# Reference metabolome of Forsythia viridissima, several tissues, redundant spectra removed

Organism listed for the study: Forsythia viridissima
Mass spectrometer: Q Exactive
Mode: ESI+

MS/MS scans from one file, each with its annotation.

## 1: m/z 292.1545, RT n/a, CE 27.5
strong (>30%): 292.155 [precursor] 248.165 [C15H22NO2+ loss of CO2]
weak (<5%): 162.091 138.091 112.076 105.071 93.070 91.055 81.071
Composition C16H22NO4+; not identified further. Confidence 0.94.
Chance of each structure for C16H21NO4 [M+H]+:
  O=C(O)C1=CC2CC3CCCN4CCCC(C2OC1=O)C34 14%
  O=C1OC2CC1C13C(CO)CC14C2CCCN4CC1OC13 (in silico) 5%
  something else 81%

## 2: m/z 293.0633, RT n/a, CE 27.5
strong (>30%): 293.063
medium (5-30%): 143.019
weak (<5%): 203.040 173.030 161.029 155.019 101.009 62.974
Not annotated.

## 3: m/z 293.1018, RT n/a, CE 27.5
strong (>30%): 131.049 [C9H7O+] 103.055 [C8H7+]
medium (5-30%): 85.029 [C4H5O2+] 81.034 [C5H5O+]
weak (<5%): 275.091 [C15H15O5+ loss of H2O] 149.060 109.029 69.034 [C4H5O+]
Composition C15H17O6+; not identified further. Class: Cinnamic acids and derivatives. Confidence 1.00.

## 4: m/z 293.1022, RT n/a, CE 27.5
strong (>30%): 131.049 [C9H7O+] 103.055 [C8H7+]
medium (5-30%): 149.024 121.102 109.029 [C6H5O2+] 93.071 85.029 [C4H5O2+] 81.034 [C5H5O+] 69.034 [C4H5O+]
weak (<5%): 275.091 [C15H15O5+ loss of H2O] 149.096 149.060 [C9H9O2+] 119.086 107.086 105.070 97.029 91.055 [C7H7+] 79.055 55.055 53.040 [C4H5+]
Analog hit: Glucopyranose, 1-O-[(2E)-3-(2-hydroxyphenyl)-1-oxo-2-propen-1-yl]- | O=C(C=Cc1ccccc1O)OC1OC(CO)C(O)C(O)C1O | [M+H-H2O]+ | delta -15.9949 | -O. 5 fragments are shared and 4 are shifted. That gives C15H17O6+. Treat the relationship as a lead only.

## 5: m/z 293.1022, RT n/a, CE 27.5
strong (>30%): 131.049 [C9H7O+] 103.055 [C8H7+]
medium (5-30%): 149.024 121.102 109.029 [C6H5O2+] 93.071 85.029 [C4H5O2+] 81.034 [C5H5O+] 69.034 [C4H5O+]
weak (<5%): 275.091 [C15H15O5+ loss of H2O] 149.096 149.060 [C9H9O2+] 119.086 107.086 105.070 97.029 91.055 [C7H7+] 79.055 55.055 53.040 [C4H5+]
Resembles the [M+H-H2O]+ spectrum of Glucopyranose, 1-O-[(2E)-3-(2-hydroxyphenyl)-1-oxo-2-propen-1-yl]- (O=C(C=Cc1ccccc1O)OC1OC(CO)C(O)C(O)C1O, m/z 309.0969); the precursor differs by -O. 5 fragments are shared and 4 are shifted. That gives C15H17O6+. The scaffold is a hypothesis.
